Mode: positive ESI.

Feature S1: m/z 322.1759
70.0654 15 C4H8N+
72.0810 58 C4H10N+
84.0809 11 C5H10N+
86.0965 24 C5H12N+
120.0808 50 C8H10N+
124.0758 91 C7H10NO+ loss of C9H14N2O3
129.1022 100 C6H13N2O+ loss of C10H11NO3
157.0972 21 C7H13N2O2+ loss of C9H11NO2
166.0863 42 C9H12NO2+ loss of C7H12N2O2
223.1080 6 C11H15N2O3+ loss of C5H9NO
-> C16H24N3O4+; most likely C16H23N3O4 as [M+H]+. No structure assigned. tR 2.5 min.

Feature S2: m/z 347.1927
72.0810 35 C4H10N+
74.0603 15 C3H8NO+
84.0809 14 C5H10N+
86.0965 100 C5H12N+
118.0862 14 C5H12NO2+
129.1022 16 C6H13N2O+
173.1285 18 C8H17N2O2+ loss of C6H10N2O4
183.1128 26 C9H15N2O2+ loss of C5H12N2O4
200.1392 46 C9H18N3O2+ loss of C5H9NO4
201.1233 51 C9H17N2O3+ loss of C5H10N2O3
-> C14H27N4O6+; most likely C14H26N4O6 as [M+H]+. No structure assigned. tR 0.5 min.

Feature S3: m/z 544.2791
70.0655 42 C4H8N+
86.0965 23 C5H12N+
116.0706 14 C5H10NO2+
155.0817 5 C7H11N2O2+
191.0849 5
213.1235 100 C10H17N2O3+
219.0800 15
240.1343 5 C11H18N3O3+
268.1654 10 C13H22N3O3+
332.1643 19
-> C24H42N5O7S+; most likely C24H41N5O7S as [M+H]+. No structure assigned. tR 1.4 min.

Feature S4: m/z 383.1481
81.0336 28 C5H5O+
104.0528 61 C4H10NS+
168.0655 40 C8H10NO3+
182.0636 40 C9H12NOS+
212.0740 31
216.0868 24 C9H14NO5+ loss of C5H13NO3S
299.1050 100 C13H19N2O4S+ loss of CH8O4
329.1163 34 C14H21N2O5S+ loss of 3 H2O
347.1273 61 C14H23N2O6S+ loss of 2 H2O
365.1378 22 C14H25N2O7S+ loss of H2O
-> C14H27N2O8S+; most likely C14H26N2O8S as [M+H]+. No structure assigned. tR 0.4 min.
Possible structures for C14H26N2O8S [M+H]+ (probability): 0.09 CSCCC(NCC(=O)C(O)C(O)C(O)CO)C(=O)NC(C)C(=O)O (in silico); 0.03 CSCCC(NC(=O)C(C)NCC(=O)C(O)C(O)C(O)CO)C(=O)O (in silico); 0.88 other

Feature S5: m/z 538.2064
70.0653 27 C4H8N+
86.0963 19 C5H12N+
116.0707 100 C5H10NO2+
192.0652 19 C10H10NO3+
246.0973 21 C10H16NO6+
311.1040 52
339.1005 35
359.1268 25 C15H23N2O6S+ loss of C6H13NO5
369.1116 18
454.1633 30 C20H28N3O7S+ loss of CH8O4
-> C21H36N3O11S+; most likely C21H35N3O11S as [M+H]+. No structure assigned. tR 1.0 min.
Possible structures for C21H35N3O11S [M+H]+ (probability): 0.21 CSCCC(NC(=O)C(CCC(=O)O)NCC(=O)C(O)C(O)C(O)CO)C(=O)N1CCCC1C(=O)O (in silico); 0.79 other

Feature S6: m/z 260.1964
72.0810 31 C4H10N+ loss of C8H16N2O3
84.0809 100 C5H10N+ loss of C7H16N2O3
86.0965 52 C5H12N+ loss of C7H14N2O3
129.1022 29 C6H13N2O+ loss of C6H13NO2
130.0862 18 C6H12NO2+ loss of C6H14N2O
143.1179 42 C7H15N2O+ loss of C5H11NO2
147.1128 26 C6H15N2O2+ loss of C6H11NO
171.1128 13 C8H15N2O2+ loss of C4H11NO
197.1284 13
260.1964 24 C12H26N3O3+ precursor
-> Tentative: Lysyl-Isoleucine (C12H25N3O3, [M+H]+), CCC(C)C(NC(=O)C(N)CCCCN)C(=O)O, or a close isomer. The isomer isoleucyl-lysine (CCC(C)C(N)C(=O)NC(CCCCN)C(=O)O) fits about as well. tR 0.4 min.

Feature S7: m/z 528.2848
70.0654 41 C4H8N+
86.0965 13 C5H12N+
116.0706 16 C5H10NO2+
175.0901 5 C7H15N2OS+
203.0848 6
213.1235 100 C10H17N2O3+
214.1271 5
-> Composition C24H42N5O6S+; not identified further. tR 2.6 min.

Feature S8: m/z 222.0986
84.9598 8
120.0808 44
130.0651 17
132.0445 9
158.0600 9
166.0863 24
176.0706 23
176.1067 9
204.0880 100 C9H10N5O+ loss of H2O
222.0981 33 C9H12N5O2+ precursor
-> C9H12N5O2+; most likely C9H11N5O2 as [M+H]+. No structure assigned. tR 0.7 min.

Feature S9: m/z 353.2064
86.0965 31 C5H12N+
111.0441 10 C6H7O2+
138.0550 21 C7H8NO2+
164.1071 11 C10H14NO+ loss of C8H15NO4
178.1227 16 C11H16NO+ loss of C7H13NO4
194.1176 100 C11H16NO2+ loss of C7H13NO3
210.1128 11 C11H16NO3+ loss of C7H13NO2
307.2008 16 C17H27N2O3+ loss of CH2O2
323.1967 9 C17H27N2O4+ loss of CH2O
353.2076 75 C18H29N2O5+ precursor
-> C18H29N2O5+; most likely C18H28N2O5 as [M+H]+. No structure assigned. tR 1.7 min.

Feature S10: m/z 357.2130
70.0654 100 C4H8N+
84.0809 65 C5H10N+
86.0965 51 C5H12N+
129.1022 57 C6H13N2O+
130.0862 27 C6H12NO2+
147.1128 26 C6H15N2O2+
215.1393 59 C10H19N2O3+ loss of C6H10N2O2
244.1654 26 C11H22N3O3+ loss of C5H7NO2
276.0750 34
357.2126 36 C16H29N4O5+ precursor
-> C16H29N4O5+; most likely C16H28N4O5 as [M+H]+. No structure assigned. tR 0.6 min.

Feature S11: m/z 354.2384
70.0655 12 C4H8N+
72.0811 20 C4H10N+
84.0809 19 C5H10N+
86.0965 17 C5H12N+
116.0706 5 C5H10NO2+
194.1176 9 C11H16NO2+ loss of C7H16N2O2
207.1494 6 C12H19N2O+ loss of C6H13NO3
225.1599 22 C12H21N2O2+ loss of C6H11NO2
309.2167 32 C17H29N2O3+ loss of CH3NO
354.2394 100 C18H32N3O4+ precursor
-> Composition C18H32N3O4+; not identified further. tR 1.5 min.

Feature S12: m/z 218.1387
69.0702 6
86.0965 5 C5H12N+ loss of C5H8O4
98.0964 14 C6H12N+ loss of C4H8O4
104.0706 16 C4H10NO2+ loss of C6H10O2
139.0515 6
144.1019 7 C7H14NO2+ loss of C3H6O2
154.1227 8 C9H16NO+ loss of CH2O2 + H2O
172.1332 100 C9H18NO2+ loss of CH2O2
191.0591 7
218.1390 4 C10H20NO4+ precursor
-> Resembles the [M+H]+ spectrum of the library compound (CCC(C)C(NCC(O)C(O)CO)C(=O)O, m/z 236.1492); the precursor differs by -H2O. That gives C10H20NO4+. The link is tentative. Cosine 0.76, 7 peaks. tR 0.7 min.

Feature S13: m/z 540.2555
116.0706 54 C5H10NO2+
136.0758 28 C8H10NO+
150.0914 29 C9H12NO+
198.1124 30 C10H16NO3+
216.1232 60 C10H18NO4+
280.1174 41 C14H18NO5+
313.1541 100 C18H21N2O3+
341.1498 66
361.1760 50 C19H25N2O5+ loss of C6H13NO5
456.2132 39 C24H30N3O6+ loss of CH8O4
-> C25H38N3O10+; most likely C25H37N3O10 as [M+H]+. No structure assigned. Likely class: Carboxylic acids and derivatives. tR 1.4 min.
Possible structures for C25H37N3O10 [M+H]+ (probability): 0.11 CC(C)C(NCC(=O)C(O)C(O)C(O)CO)C(=O)NC(Cc1ccc(O)cc1)C(=O)N1CCCC1C(=O)O (in silico); 0.06 CC(C)C(NC(=O)C(Cc1ccc(O)cc1)NCC(=O)C(O)C(O)C(O)CO)C(=O)N1CCCC1C(=O)O (in silico); 0.83 other

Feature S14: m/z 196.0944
70.0654 15 C4H8N+ loss of C4H7NaO3
72.0811 8 C4H10N+ loss of C4H5NaO3
84.0809 23 C5H10N+ loss of C3H5NaO3
86.0965 13 C5H12N+ loss of C3H3NaO3
89.0598 40 C4H9O2+ loss of C4H6NNaO
120.0809 12 C8H10N+ loss of H5NaO3
129.1023 8
133.0860 7
168.0546 11
196.0945 100 C8H15NNaO3+ precursor
-> C8H15NNaO3+; most likely C8H15NO3 as [M+Na]+. No structure assigned. Likely class: Carboxylic acids and derivatives. Another ion of the same compound would help confirm this. tR 2.3 min.

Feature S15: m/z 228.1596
70.0654 15 C4H8N+ loss of C8H14O3
72.0811 4
82.0653 9 C5H8N+ loss of C7H14O3
84.0809 4
86.0965 45 C5H12N+ loss of C7H10O3
116.0706 64 C5H10NO2+ loss of C7H12O
128.0706 100 C6H10NO2+ loss of C6H12O
182.1539 5 C11H20NO+ loss of CH2O2
228.1593 14 C12H22NO3+ precursor
-> C12H22NO3+; most likely C12H21NO3 as [M+H]+. No structure assigned. tR 1.1 min.

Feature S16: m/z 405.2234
85.0285 5 C4H5O2+
86.0965 14 C5H12N+
88.0393 7 C3H6NO2+
98.0965 12 C6H12N+
103.0389 7 C4H7O3+
144.1020 100 C7H14NO2+
228.1232 16 C11H18NO4+ loss of C7H15NO4
246.1336 76 C11H20NO5+ loss of C7H13NO3
257.1858 10 C13H25N2O3+ loss of C5H8O5
405.2229 9 C18H33N2O8+ precursor
-> C18H33N2O8+; most likely C18H32N2O8 as [M+H]+. No structure assigned. tR 2.7 min.

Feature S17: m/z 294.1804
70.0654 11 C4H8N+
84.0445 15 C4H6NO+
84.0809 100 C5H10N+
86.0965 49 C5H12N+
120.0808 44 C8H10N+ loss of C7H14N2O3
129.1022 33 C6H13N2O+ loss of C9H11NO2
147.1129 13 C6H15N2O2+ loss of C9H9NO
166.0863 24 C9H12NO2+ loss of C6H12N2O
231.1129 12 C13H15N2O2+ loss of C2H9NO
294.1809 19 C15H24N3O3+ precursor
-> Composition C15H24N3O3+; not identified further. tR 0.7 min.

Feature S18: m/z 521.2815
86.0965 56 C5H12N+
164.1071 67 C10H14NO+
194.1176 74 C11H16NO2+
212.1281 52 C11H18NO3+
230.1388 100 C11H20NO4+
277.1907 81 C16H25N2O2+
305.1854 36
307.2010 61 C17H27N2O3+
437.2396 41
467.2501 32 C22H35N4O7+ loss of 3 H2O
-> C22H41N4O10+; most likely C22H40N4O10 as [M+H]+. No structure assigned. Likely class: Carboxylic acids and derivatives. tR 0.7 min.

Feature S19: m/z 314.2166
59.0496 69 C3H7O+
70.0654 18
72.0810 18
86.0965 23
89.0597 73 C4H9O2+
103.0753 100 C5H11O2+
133.0859 43
147.1016 28 C7H15O3+ loss of C6H17NO4
177.1122 11
297.1901 34 C13H29O7+ loss of NH3
-> Composition C13H32NO7+; not identified further. tR 2.4 min.

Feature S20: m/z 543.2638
155.0427 43 C4H8N2NaO3+
270.1309 43
334.2101 19 C16H29N3NaO3+
336.1528 10 C14H23N3NaO5+
364.1846 14 C16H27N3NaO5+ loss of C6H13NO5
381.2105 17 C16H30N4NaO5+ loss of C6H10O5
406.1953 19
423.2218 24
526.2369 19 C22H37N3NaO10+ loss of NH3
543.2633 100 C22H40N4NaO10+ precursor
-> C22H40N4NaO10+; most likely C22H40N4O10 as [M+Na]+. No structure assigned. tR 0.7 min.

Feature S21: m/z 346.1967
72.0810 45 C4H10N+
86.0965 28 C5H12N+
127.0866 12 C6H11N2O+
132.1019 10 C6H14NO2+
142.0863 10 C7H12NO2+
169.0972 10 C8H13N2O2+ loss of C7H15NO4
186.1237 15 C8H16N3O2+ loss of C7H12O4
187.1077 100 C8H15N2O3+ loss of C7H13NO3
201.1233 14 C9H17N2O3+ loss of C6H11NO3
215.1028 18 C9H15N2O4+ loss of C6H13NO2
-> C15H28N3O6+; most likely C15H27N3O6 as [M+H]+. No structure assigned. tR 1.7 min.
Possible structures for C15H27N3O6 [M+H]+ (probability): 0.09 Val-Asp-Ile, CCC(C)C(NC(=O)C(CC(=O)O)NC(=O)C(N)C(C)C)C(=O)O; 0.07 Val-Asp-Leu, CC(C)CC(NC(=O)C(CC(=O)O)NC(=O)C(N)C(C)C)C(=O)O; 0.84 other

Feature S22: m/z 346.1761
72.0810 40 C4H10N+
86.0965 92 C5H12N+
146.0600 24 C9H8NO+
171.0917 22 C11H11N2+ loss of C7H13NO4
186.1237 21 C8H16N3O2+ loss of C10H8O2
187.0866 100 C11H11N2O+ loss of C7H13NO3
187.1076 83 C8H15N2O3+ loss of C10H9NO
188.0708 41 C11H10NO2+ loss of C7H14N2O2
201.1233 49 C9H17N2O3+ loss of C9H7NO
233.0920 61 C12H13N2O3+ loss of C6H11NO
-> C18H24N3O4+; most likely C18H23N3O4 as [M+H]+. No structure assigned. tR 1.6 min.

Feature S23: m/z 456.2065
85.0285 25 C4H5O2+
86.0965 65 C5H12N+
132.1019 77 C6H14NO2+
137.0458 12
210.1125 12 C11H16NO3+
212.1276 11 C11H18NO3+
230.1387 41 C11H20NO4+
258.1334 95 C12H20NO5+ loss of C6H14O7
276.1438 100 C12H22NO6+ loss of C6H12O6
372.1552 16
-> C18H34NO12+; most likely C18H33NO12 as [M+H]+. No structure assigned. tR 0.4 min.
Possible structures for C18H33NO12 [M+H]+ (probability): 0.10 CC(C)CC(NCC1(O)OC(CO)C(OC2OC(CO)C(O)C(O)C2O)C1O)C(=O)O; 0.08 CC(C)CC(NCC1(O)OCC(O)C(OC2OC(CO)C(O)C(O)C2O)C1O)C(=O)O; 0.82 other

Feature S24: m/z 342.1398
85.0285 92 C4H5O2+
97.0284 25 C5H5O2+
127.0389 36 C6H7O3+
145.0496 42 C6H9O4+ loss of C6H15NO6
162.0761 20 C6H12NO4+ loss of C6H12O6
288.1075 23 C12H18NO7+ loss of 3 H2O
306.1176 100 C12H20NO8+ loss of 2 H2O
319.1538 20
324.1286 21 C12H22NO9+ loss of H2O
342.1391 28 C12H24NO10+ precursor
-> Composition C12H24NO10+; not identified further. tR 0.3 min.

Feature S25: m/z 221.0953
56.0500 38 C3H6N+ loss of C5H11NO3S
61.0111 11 C2H5S+ loss of C6H12N2O3
72.0810 6
74.0603 9 C3H8NO+ loss of C5H9NO2S
90.0550 11 C3H8NO2+ loss of C5H9NOS
104.0528 100 C4H10NS+ loss of C4H7NO3
130.0651 5
158.0602 7
173.0921 16 C7H13N2O3+ loss of CH4S
175.0866 12
-> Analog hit: Met-Leu | CSCCC(N)C(=O)NC(CC(C)C)C(=O)O | [M+H]+ | delta -42.0470 | -C3H6. Ion C8H17N2O3S+, neutral C8H16N2O3S. Treat the relationship as a lead only. tR 0.4 min.

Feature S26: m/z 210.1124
59.0502 10
86.0965 6
91.0542 6 C7H7+ loss of C4H9NO3
103.0754 10
119.0492 12 C8H7O+ loss of C3H9NO2
136.0758 100 C8H10NO+ loss of C3H6O2
151.0754 20 C9H11O2+ loss of C2H5NO
186.9651 6
193.0857 14 C11H13O3+ loss of NH3
210.1126 11 C11H16NO3+ precursor
-> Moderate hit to Tyrosine ethyl ester, CCOC(=O)C(N)Cc1ccc(O)cc1; C11H15NO3 as [M+H]+. The formula is firmer than the structure. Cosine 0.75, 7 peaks. tR 1.2 min.

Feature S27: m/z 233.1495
56.0499 10 C3H6N+ loss of C7H15NO4
74.0603 100 C3H8NO+ loss of C7H13NO3
85.0285 38 C4H5O2+ loss of C6H16N2O2
86.0965 38 C5H12N+ loss of C5H9NO4
87.0997 8
128.1069 10
132.1019 27 C6H14NO2+ loss of C4H7NO2
145.1335 12
187.1441 35 C9H19N2O2+ loss of CH2O2
233.1492 11 C10H21N2O4+ precursor
-> Tentative: Threonylleucine (C10H20N2O4, [M+H]+), C(N)(C(=O)NC(CC(C)C)C(=O)O)C(C)O, or a close isomer. Alternative with the same formula: Thr-Ile (CCC(C)C(NC(=O)C(N)C(C)O)C(=O)O). tR 0.6 min.

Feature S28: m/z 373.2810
70.0654 10 C4H8N+
84.0809 8 C5H10N+
86.0965 45 C5H12N+
105.0699 9 C8H9+
122.0964 11 C8H12N+
128.1070 27 C7H14NO+
129.1021 8 C6H13N2O+
145.1336 34 C7H17N2O+
147.1128 11 C6H15N2O2+
187.1441 100 C9H19N2O2+ loss of C9H18N2O2
-> Composition C18H37N4O4+; not identified further. tR 0.6 min.

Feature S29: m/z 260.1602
84.0445 19 C4H6NO+ loss of C7H16N2O3
84.0809 39 C5H10N+ loss of C6H12N2O4
86.0965 100 C5H12N+ loss of C6H10N2O4
100.0757 11
101.0710 14
132.1019 36 C6H14NO2+ loss of C5H8N2O2
143.1180 82 C7H15N2O+ loss of C4H7NO3
171.1128 15 C8H15N2O2+ loss of C3H7NO2
197.1284 18 C10H17N2O2+ loss of CH5NO2
242.1501 18 C11H20N3O3+ loss of H2O
-> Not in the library, but it fragments like Gly-Ile (CCC(C)C(NC(=O)CN)C(=O)O) offset by +71.0371 = +C3H5NO. So [M+H]+ of C11H21N3O4. The link is tentative. tR 0.6 min.

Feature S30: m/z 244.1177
84.0809 7 C5H10N+ loss of C6H8O5
97.0284 12 C5H5O2+ loss of C6H13NO3
100.0757 39 C5H10NO+ loss of C6H8O4
112.0757 24 C6H10NO+ loss of C5H8O4
114.0914 12 C6H12NO+ loss of C5H6O4
164.0707 6 C9H10NO2+ loss of C2H8O3
196.0968 15 C10H14NO3+ loss of CH4O2
208.0969 73 C11H14NO3+ loss of 2 H2O
226.1075 28 C11H16NO4+ loss of H2O
244.1178 100 C11H18NO5+ precursor
-> Composition C11H18NO5+; not identified further. tR 0.4 min.

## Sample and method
Organism: Homo sapiens
Instrument: Q Exactive
Study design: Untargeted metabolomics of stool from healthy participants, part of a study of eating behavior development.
Sample metadata: method: C18 RP-UHPLC, Q Exactive, positive mode; extract: ethanol-water (9:1); material: stool; clinical group: healthy
Study: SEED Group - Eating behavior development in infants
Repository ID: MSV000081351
